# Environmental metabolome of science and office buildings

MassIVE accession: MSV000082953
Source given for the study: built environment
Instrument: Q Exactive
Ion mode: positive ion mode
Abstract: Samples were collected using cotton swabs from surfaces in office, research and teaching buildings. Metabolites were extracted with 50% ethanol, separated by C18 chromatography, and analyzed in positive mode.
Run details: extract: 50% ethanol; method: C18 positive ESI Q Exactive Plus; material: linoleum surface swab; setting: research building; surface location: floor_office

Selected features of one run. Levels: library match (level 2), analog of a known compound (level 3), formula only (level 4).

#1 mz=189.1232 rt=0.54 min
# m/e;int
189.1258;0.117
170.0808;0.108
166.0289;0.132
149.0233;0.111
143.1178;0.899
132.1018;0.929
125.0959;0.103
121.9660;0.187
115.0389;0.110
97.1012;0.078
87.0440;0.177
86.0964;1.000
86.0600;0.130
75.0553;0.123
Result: Ion C8H17N2O3+, likely [M+H]+ of C8H16N2O3; structure open. Likely class: Carboxylic acids and derivatives. Confidence 0.92.
Annotated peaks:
- 75.0553 C2H7N2O+
- 86.0600 C4H8NO+
- 86.0964 C5H12N+
- 87.0440 C4H7O2+
- 97.1012 C7H13+ (CH4N2O3 lost)
- 115.0389 C5H7O3+ (C3H10N2 lost)
- 132.1018 C6H14NO2+ (C2H3NO lost)
- 143.1178 C7H15N2O+ (CH2O2 lost)

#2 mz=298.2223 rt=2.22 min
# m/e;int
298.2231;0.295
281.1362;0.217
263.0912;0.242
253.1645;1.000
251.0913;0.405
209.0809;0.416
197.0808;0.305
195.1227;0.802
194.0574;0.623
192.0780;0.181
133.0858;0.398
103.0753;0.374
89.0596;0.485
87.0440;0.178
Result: Ion C13H32NO6+, likely [M+NH4]+ of C13H28O6; structure open. Confidence 0.91.
Annotated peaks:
- 87.0440 C4H7O2+
- 89.0596 C4H9O2+
- 103.0753 C5H11O2+
- 133.0858 C6H13O3+
- 195.1227 C8H19O5+
- 253.1645 C11H25O6+ (C2H7N lost)
- 298.2231 C13H32NO6+ (precursor)

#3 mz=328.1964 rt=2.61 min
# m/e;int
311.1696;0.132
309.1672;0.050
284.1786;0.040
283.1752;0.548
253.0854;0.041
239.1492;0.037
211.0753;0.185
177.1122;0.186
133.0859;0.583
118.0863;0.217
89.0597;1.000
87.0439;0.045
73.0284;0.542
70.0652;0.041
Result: The ion is C13H30NO8+. Likely class: Carboxylic acids and derivatives. Confidence 0.99.
Annotated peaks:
- 73.0284 C3H5O2+
- 87.0439 C4H7O2+
- 89.0597 C4H9O2+
- 133.0859 C6H13O3+
- 177.1122 C8H17O4+
- 283.1752 C12H27O7+ (CH3NO lost)
- 311.1696 C13H27O8+ (NH3 lost)

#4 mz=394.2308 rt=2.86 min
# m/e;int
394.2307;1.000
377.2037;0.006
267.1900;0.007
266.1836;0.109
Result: The ion is C18H33N3NaO5+. Confidence 0.94.
Annotated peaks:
- 266.1836 C12H25N3NaO2+
- 377.2037 C18H30N2NaO5+ (NH3 lost)
- 394.2307 C18H33N3NaO5+ (precursor)

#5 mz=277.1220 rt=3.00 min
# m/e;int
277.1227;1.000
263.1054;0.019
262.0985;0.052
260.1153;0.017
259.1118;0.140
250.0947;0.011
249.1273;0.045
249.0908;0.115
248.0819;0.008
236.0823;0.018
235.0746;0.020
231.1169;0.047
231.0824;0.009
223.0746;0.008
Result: The ion is C19H17O2+. Confidence 1.00.
Annotated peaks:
- 223.0746 C15H11O2+ (C4H6 lost)
- 231.1169 C18H15+ (CH2O2 lost)
- 235.0746 C16H11O2+ (C3H6 lost)
- 236.0823 C16H12O2+•
- 249.0908 C17H13O2+ (C2H4 lost)
- 249.1273 C18H17O+ (CO lost)
- 259.1118 C19H15O+ (H2O lost)
- 262.0985 C18H14O2+•
- 277.1227 C19H17O2+ (precursor)

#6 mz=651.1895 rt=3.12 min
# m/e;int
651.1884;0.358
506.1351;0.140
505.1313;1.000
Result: Ion C28H36NaO16+, likely [M+Na]+ of C28H36O16; structure open. Likely class: Tannins. Confidence 0.99.
Annotated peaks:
- 505.1313 C22H26NaO12+
- 651.1884 C28H36NaO16+ (precursor)
Chance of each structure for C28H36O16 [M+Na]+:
- 8% COc1cc(OC2OC(COC(=O)c3cc(OC)c(OC4OC(C)C(O)C(O)C4O)c(OC)c3)C(O)C(O)C2O)ccc1O
- 5% COc1cc(OC2OC(COC(=O)c3cc(OC)c(O)c(OC)c3)C(O)C(O)C2O)ccc1OC1OC(C)C(O)C(O)C1O (in silico)
- 4% COc1cc(O)ccc1OC1OC(COC(=O)c2cc(OC)c(OC3OC(C)C(O)C(O)C3O)c(OC)c2)C(O)C(O)C1O (in silico)
- 83% not listed

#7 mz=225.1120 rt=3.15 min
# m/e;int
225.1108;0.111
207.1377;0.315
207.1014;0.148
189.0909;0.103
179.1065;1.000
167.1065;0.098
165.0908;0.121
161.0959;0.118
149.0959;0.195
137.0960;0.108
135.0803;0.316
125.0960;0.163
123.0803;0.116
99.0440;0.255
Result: The ion is C12H17O4+. Confidence 1.00.
Annotated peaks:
- 99.0440 C5H7O2+
- 123.0803 C8H11O+
- 125.0960 C8H13O+
- 135.0803 C9H11O+ (C3H6O3 lost)
- 137.0960 C9H13O+ (C3H4O3 lost)
- 149.0959 C10H13O+ (C2H4O3 lost)
- 161.0959 C11H13O+ (CH2O2 + H2O lost)
- 165.0908 C10H13O2+ (C2H4O2 lost)
- 167.1065 C10H15O2+ (C2H2O2 lost)
- 179.1065 C11H15O2+ (CH2O2 lost)
- 189.0909 C12H13O2+ (2 H2O lost)
- 207.1014 C12H15O3+ (H2O lost)
- 225.1108 C12H17O4+ (precursor)

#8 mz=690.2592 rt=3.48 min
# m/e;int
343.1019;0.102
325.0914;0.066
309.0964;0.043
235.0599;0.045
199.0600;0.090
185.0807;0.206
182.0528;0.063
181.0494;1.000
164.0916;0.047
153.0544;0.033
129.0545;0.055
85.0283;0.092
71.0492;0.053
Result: Ion C30H44NO17+, likely [M+NH4]+ of C30H40O17; structure open. Likely class: Tannins. Confidence 0.99.
Annotated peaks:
- 71.0492 C4H7O+
- 85.0283 C4H5O2+
- 129.0545 C6H9O3+
- 164.0916 C6H14NO4+
- 181.0494 C9H9O4+
- 185.0807 C9H13O4+
- 199.0600 C9H11O5+
- 235.0599 C12H11O5+
- 309.0964 C15H17O7+
- 325.0914 C15H17O8+
- 343.1019 C15H19O9+
Chance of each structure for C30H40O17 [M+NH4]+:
- 7% COc1cc(OC)c(OC2OC(COC(=O)c3cc(OC)c(OC4OC(C)C(O)C(O)C4O)c(OC)c3)C(O)C(O)C2O)c(OC)c1 (in silico)
- 6% COc1cc(OC2OC(COC(=O)c3cc(OC)c(OC4OC(C)C(O)C(O)C4O)c(OC)c3)C(O)C(O)C2O)cc(OC)c1OC (in silico)
- 87% not listed

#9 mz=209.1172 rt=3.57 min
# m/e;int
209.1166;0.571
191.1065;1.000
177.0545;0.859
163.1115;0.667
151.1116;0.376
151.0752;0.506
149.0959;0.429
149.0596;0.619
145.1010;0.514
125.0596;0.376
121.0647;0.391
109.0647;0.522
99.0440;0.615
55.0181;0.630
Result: The ion is C12H17O3+. Confidence 0.99.
Annotated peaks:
- 55.0181 C3H3O+
- 99.0440 C5H7O2+
- 109.0647 C7H9O+
- 121.0647 C8H9O+ (C4H8O2 lost)
- 125.0596 C7H9O2+ (C5H8O lost)
- 145.1010 C11H13+ (CH2O2 + H2O lost)
- 149.0596 C9H9O2+ (C3H8O lost)
- 149.0959 C10H13O+ (C2H4O2 lost)
- 151.0752 C9H11O2+ (C3H6O lost)
- 151.1116 C10H15O+ (C2H2O2 lost)
- 163.1115 C11H15O+ (CH2O2 lost)
- 191.1065 C12H15O2+ (H2O lost)
- 209.1166 C12H17O3+ (precursor)

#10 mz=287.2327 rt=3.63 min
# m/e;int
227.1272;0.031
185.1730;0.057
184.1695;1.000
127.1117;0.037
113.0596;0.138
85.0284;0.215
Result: The ion is C15H31N2O3+. Confidence 0.92.
Annotated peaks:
- 85.0284 C4H5O2+
- 113.0596 C6H9O2+
- 184.1695 C11H22NO+
Chance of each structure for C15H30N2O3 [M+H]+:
- 23% carboxymethyl-dimethyl-[3-(octanoylamino)propyl]azanium, CCCCCCCC(=O)NCCC[N+](C)(C)CC(=O)[O-]
- 77% not listed

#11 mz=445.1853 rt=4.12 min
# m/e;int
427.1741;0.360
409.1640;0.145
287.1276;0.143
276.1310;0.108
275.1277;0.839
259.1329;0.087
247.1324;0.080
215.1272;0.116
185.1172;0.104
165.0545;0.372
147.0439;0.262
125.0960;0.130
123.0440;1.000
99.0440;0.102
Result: The ion is C24H29O8+. Confidence 0.98.
Annotated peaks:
- 99.0440 C5H7O2+
- 123.0440 C7H7O2+
- 125.0960 C8H13O+
- 147.0439 C9H7O2+
- 165.0545 C9H9O3+
- 185.1172 C10H17O3+
- 215.1272 C11H19O4+
- 247.1324 C15H19O3+
- 259.1329 C16H19O3+
- 275.1277 C16H19O4+
- 287.1276 C17H19O4+
- 409.1640 C24H25O6+ (2 H2O lost)
- 427.1741 C24H27O7+ (H2O lost)

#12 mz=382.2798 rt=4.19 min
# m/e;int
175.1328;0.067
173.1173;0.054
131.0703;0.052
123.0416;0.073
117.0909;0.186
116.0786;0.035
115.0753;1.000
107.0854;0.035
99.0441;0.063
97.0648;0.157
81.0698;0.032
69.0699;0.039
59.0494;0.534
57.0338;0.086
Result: Ion C18H40NO7+, likely [M+NH4]+ of C18H36O7; structure open. Likely class: Organooxygen compounds. Confidence 0.95.
Annotated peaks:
- 57.0338 C3H5O+
- 59.0494 C3H7O+
- 97.0648 C6H9O+
- 99.0441 C5H7O2+
- 115.0753 C6H11O2+
- 117.0909 C6H13O2+
- 131.0703 C6H11O3+
- 173.1173 C9H17O3+
- 175.1328 C9H19O3+

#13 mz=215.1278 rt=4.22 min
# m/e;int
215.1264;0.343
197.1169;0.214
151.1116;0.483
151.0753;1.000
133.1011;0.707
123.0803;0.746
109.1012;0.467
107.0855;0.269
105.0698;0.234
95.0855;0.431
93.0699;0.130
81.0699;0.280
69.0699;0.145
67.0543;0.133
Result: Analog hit: 3-hydroxy-4-decenoic acid | CCCCCC=CC(O)CC(=O)O | [M+H-H2O]+ | delta +46.0055 | +CH2O2. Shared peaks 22, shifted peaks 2. Ion formula C11H19O4+. The formula is firmer than the structure.
Annotated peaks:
- 67.0543 C5H7+
- 69.0699 C5H9+
- 81.0699 C6H9+
- 93.0699 C7H9+
- 95.0855 C7H11+
- 105.0698 C8H9+
- 107.0855 C8H11+
- 109.1012 C8H13+
- 123.0803 C8H11O+ (C3H8O3 lost)
- 133.1011 C10H13+ (CH6O4 lost)
- 151.0753 C9H11O2+ (C2H8O2 lost)
- 151.1116 C10H15O+ (CH2O2 + H2O lost)
- 197.1169 C11H17O3+ (H2O lost)
- 215.1264 C11H19O4+ (precursor)

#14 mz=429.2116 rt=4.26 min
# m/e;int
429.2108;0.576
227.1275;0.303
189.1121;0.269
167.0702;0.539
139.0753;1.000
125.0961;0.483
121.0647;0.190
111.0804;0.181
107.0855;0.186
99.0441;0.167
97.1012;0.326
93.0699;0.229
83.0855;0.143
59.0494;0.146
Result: The ion is C21H33O9+. Confidence 0.95.
Annotated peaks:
- 59.0494 C3H7O+
- 83.0855 C6H11+
- 93.0699 C7H9+
- 97.1012 C7H13+
- 99.0441 C5H7O2+
- 107.0855 C8H11+
- 111.0804 C7H11O+
- 121.0647 C8H9O+
- 125.0961 C8H13O+
- 139.0753 C8H11O2+
- 167.0702 C9H11O3+
- 189.1121 C9H17O4+
- 227.1275 C12H19O4+
- 429.2108 C21H33O9+ (precursor)

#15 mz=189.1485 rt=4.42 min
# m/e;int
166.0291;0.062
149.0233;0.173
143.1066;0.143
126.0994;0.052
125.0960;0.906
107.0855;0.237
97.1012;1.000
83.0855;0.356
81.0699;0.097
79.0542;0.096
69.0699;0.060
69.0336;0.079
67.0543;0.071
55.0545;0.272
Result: Ion C10H21O3+, likely [M+H]+ of C10H20O3; structure open. Likely class: Fatty Acyls. Confidence 0.97.
Annotated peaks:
- 55.0545 C4H7+
- 67.0543 C5H7+
- 69.0336 C4H5O+
- 69.0699 C5H9+
- 79.0542 C6H7+
- 81.0699 C6H9+
- 83.0855 C6H11+
- 97.1012 C7H13+ (C3H8O3 lost)
- 107.0855 C8H11+ (C2H10O3 lost)
- 125.0960 C8H13O+ (C2H8O2 lost)
- 143.1066 C8H15O2+ (C2H6O lost)

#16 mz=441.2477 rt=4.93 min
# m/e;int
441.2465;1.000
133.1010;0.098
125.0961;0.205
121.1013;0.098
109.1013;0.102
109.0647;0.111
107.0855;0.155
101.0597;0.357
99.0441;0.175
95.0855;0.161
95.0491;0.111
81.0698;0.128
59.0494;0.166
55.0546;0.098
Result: Level 4: C23H37O8+.
Annotated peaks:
- 55.0546 C4H7+
- 59.0494 C3H7O+
- 81.0698 C6H9+
- 95.0491 C6H7O+
- 95.0855 C7H11+
- 99.0441 C5H7O2+
- 101.0597 C5H9O2+
- 107.0855 C8H11+
- 109.0647 C7H9O+
- 109.1013 C8H13+
- 121.1013 C9H13+
- 125.0961 C8H13O+
- 133.1010 C10H13+
- 441.2465 C23H37O8+ (precursor)

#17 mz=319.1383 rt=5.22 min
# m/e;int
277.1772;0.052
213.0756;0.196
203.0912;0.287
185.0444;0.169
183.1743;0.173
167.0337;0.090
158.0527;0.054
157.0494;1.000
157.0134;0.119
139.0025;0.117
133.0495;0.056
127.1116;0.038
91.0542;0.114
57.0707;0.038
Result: C14H22O8, [M+H]+: Acetyltriethyl citrate or an isomer (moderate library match). CCOC(=O)C(CC(=O)OCC)(CC(=O)OCC)OC(C)=O. Compound class: Organic acids and derivatives > Carboxylic acids and derivatives.
Annotated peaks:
- 157.0134 C6H5O5+
- 157.0494 C7H9O4+
- 167.0337 C8H7O4+
- 185.0444 C8H9O5+
- 203.0912 C9H15O5+
- 213.0756 C10H13O5+

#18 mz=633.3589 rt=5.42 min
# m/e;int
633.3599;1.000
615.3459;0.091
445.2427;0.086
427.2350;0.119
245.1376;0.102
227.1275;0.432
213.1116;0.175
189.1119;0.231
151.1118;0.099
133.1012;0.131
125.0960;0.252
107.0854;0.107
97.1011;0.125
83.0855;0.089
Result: The ion is C30H53N2O12+. This ion alone may not settle the call. Confidence 0.91.
Annotated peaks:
- 83.0855 C6H11+
- 97.1011 C7H13+
- 107.0854 C8H11+
- 125.0960 C8H13O+
- 133.1012 C10H13+
- 151.1118 C10H15O+
- 189.1119 C9H17O4+
- 213.1116 C11H17O4+
- 227.1275 C12H19O4+
- 245.1376 C12H21O5+
- 445.2427 C22H37O9+
- 633.3599 C30H53N2O12+ (precursor)

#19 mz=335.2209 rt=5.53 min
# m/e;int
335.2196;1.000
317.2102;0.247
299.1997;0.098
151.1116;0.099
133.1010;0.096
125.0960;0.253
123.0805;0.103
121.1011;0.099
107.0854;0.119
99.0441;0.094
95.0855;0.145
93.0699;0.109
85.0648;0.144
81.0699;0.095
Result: The ion is C20H31O4+. Confidence 1.00.
Annotated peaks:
- 81.0699 C6H9+
- 85.0648 C5H9O+
- 93.0699 C7H9+
- 95.0855 C7H11+
- 99.0441 C5H7O2+
- 107.0854 C8H11+
- 121.1011 C9H13+
- 123.0805 C8H11O+
- 125.0960 C8H13O+
- 133.1010 C10H13+
- 151.1116 C10H15O+
- 299.1997 C20H27O2+ (2 H2O lost)
- 317.2102 C20H29O3+ (H2O lost)
- 335.2196 C20H31O4+ (precursor)

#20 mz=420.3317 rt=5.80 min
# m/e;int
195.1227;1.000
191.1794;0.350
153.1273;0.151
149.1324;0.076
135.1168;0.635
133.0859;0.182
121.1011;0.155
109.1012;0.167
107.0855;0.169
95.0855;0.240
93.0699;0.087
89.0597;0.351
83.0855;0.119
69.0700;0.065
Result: Ion C22H46NO6+, likely [M+NH4]+ of C22H42O6; structure open. Confidence 0.91.
Annotated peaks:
- 69.0700 C5H9+
- 83.0855 C6H11+
- 93.0699 C7H9+
- 95.0855 C7H11+
- 107.0855 C8H11+
- 109.1012 C8H13+
- 121.1011 C9H13+
- 135.1168 C10H15+
- 149.1324 C11H17+
- 153.1273 C10H17O+
- 191.1794 C14H23+
- 195.1227 C8H19O5+

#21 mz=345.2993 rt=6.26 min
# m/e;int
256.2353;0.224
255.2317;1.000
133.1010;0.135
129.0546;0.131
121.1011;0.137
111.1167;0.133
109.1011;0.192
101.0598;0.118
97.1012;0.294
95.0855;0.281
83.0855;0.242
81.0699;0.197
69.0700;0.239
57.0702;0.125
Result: Ion C20H41O4+, likely [M+H]+ of C20H40O4; structure open. Likely class: Fatty Acyls. Confidence 0.94.
Annotated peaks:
- 57.0702 C4H9+
- 69.0700 C5H9+
- 81.0699 C6H9+
- 83.0855 C6H11+
- 95.0855 C7H11+
- 97.1012 C7H13+
- 101.0598 C5H9O2+
- 109.1011 C8H13+
- 111.1167 C8H15+
- 121.1011 C9H13+
- 129.0546 C6H9O3+
- 133.1010 C10H13+
- 255.2317 C16H31O2+ (C4H10O2 lost)

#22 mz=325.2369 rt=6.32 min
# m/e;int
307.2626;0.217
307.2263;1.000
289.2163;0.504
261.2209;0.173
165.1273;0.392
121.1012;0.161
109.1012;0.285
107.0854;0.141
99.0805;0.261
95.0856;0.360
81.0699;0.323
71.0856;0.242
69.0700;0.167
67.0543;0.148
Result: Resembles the [M+H-H2O]+ spectrum of 8-hydroxy-8-(3-octyloxiran-2-yl)octanoic acid (CCCCCCCCC1OC1C(O)CCCCCCC(=O)O, m/z 297.2424); the precursor differs by +CO. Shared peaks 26, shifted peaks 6. That gives C19H33O4+. The link is tentative.
Annotated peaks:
- 67.0543 C5H7+
- 69.0700 C5H9+
- 71.0856 C5H11+
- 81.0699 C6H9+
- 95.0856 C7H11+
- 99.0805 C6H11O+
- 107.0854 C8H11+
- 109.1012 C8H13+
- 121.1012 C9H13+
- 165.1273 C11H17O+
- 261.2209 C18H29O+ (CH2O2 + H2O lost)
- 289.2163 C19H29O2+ (2 H2O lost)
- 307.2263 C19H31O3+ (H2O lost)

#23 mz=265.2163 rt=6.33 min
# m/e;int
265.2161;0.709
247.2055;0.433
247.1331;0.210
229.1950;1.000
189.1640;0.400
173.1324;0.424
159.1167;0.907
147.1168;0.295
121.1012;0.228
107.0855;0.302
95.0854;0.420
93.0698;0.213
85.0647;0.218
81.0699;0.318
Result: The ion is C17H29O2+. Confidence 0.99.
Annotated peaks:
- 81.0699 C6H9+
- 85.0647 C5H9O+
- 93.0698 C7H9+
- 95.0854 C7H11+
- 107.0855 C8H11+
- 121.1012 C9H13+
- 147.1168 C11H15+
- 189.1640 C14H21+ (C3H8O2 lost)
- 229.1950 C17H25+ (2 H2O lost)
- 247.2055 C17H27O+ (H2O lost)
- 265.2161 C17H29O2+ (precursor)

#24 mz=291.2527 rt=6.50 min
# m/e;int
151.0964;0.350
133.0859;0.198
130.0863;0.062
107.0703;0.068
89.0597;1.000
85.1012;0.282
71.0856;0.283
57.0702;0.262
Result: The ion is C16H35O4+. Likely class: Organooxygen compounds. Confidence 1.00.
Annotated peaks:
- 57.0702 C4H9+
- 71.0856 C5H11+
- 85.1012 C6H13+
- 107.0703 C4H11O3+
- 151.0964 C6H15O4+

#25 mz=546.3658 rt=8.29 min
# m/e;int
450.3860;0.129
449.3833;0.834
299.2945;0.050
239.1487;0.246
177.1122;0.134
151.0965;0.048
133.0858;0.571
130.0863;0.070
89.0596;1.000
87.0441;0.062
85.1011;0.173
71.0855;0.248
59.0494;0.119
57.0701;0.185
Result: Ion C25H56NO9S+, likely [M+NH4]+ of C25H52O9S; structure open. Likely class: Organic sulfuric acids and derivatives. Confidence 0.91.
Annotated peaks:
- 57.0701 C4H9+
- 59.0494 C3H7O+
- 71.0855 C5H11+
- 85.1011 C6H13+
- 87.0441 C4H7O2+
- 89.0596 C4H9O2+
- 133.0858 C6H13O3+
- 151.0965 C6H15O4+
- 177.1122 C8H17O4+
- 239.1487 C10H23O6+
- 299.2945 C19H39O2+
- 449.3833 C25H53O6+ (H3NO3S lost)
Chance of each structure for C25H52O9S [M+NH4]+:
- 47% CCCCCCCCCCCCCCCOCCOCCOCCOCCOCCOS(=O)(=O)O
- 53% not listed

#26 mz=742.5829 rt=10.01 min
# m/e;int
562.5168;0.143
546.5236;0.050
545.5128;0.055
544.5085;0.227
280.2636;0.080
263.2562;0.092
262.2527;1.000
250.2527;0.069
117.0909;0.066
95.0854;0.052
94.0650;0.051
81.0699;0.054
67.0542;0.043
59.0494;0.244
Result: [M+H]+ of HexCer 36:2;O3, C42H79NO9. Confidence 0.94.
Annotated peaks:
- 59.0494 C3H7O+
- 67.0542 C5H7+
- 81.0699 C6H9+
- 94.0650 C6H8N+
- 95.0854 C7H11+
- 117.0909 C6H13O2+
- 250.2527 C17H32N+
- 262.2527 C18H32N+
- 280.2636 C18H34NO+
- 544.5085 C36H66NO2+
- 546.5236 C36H68NO2+
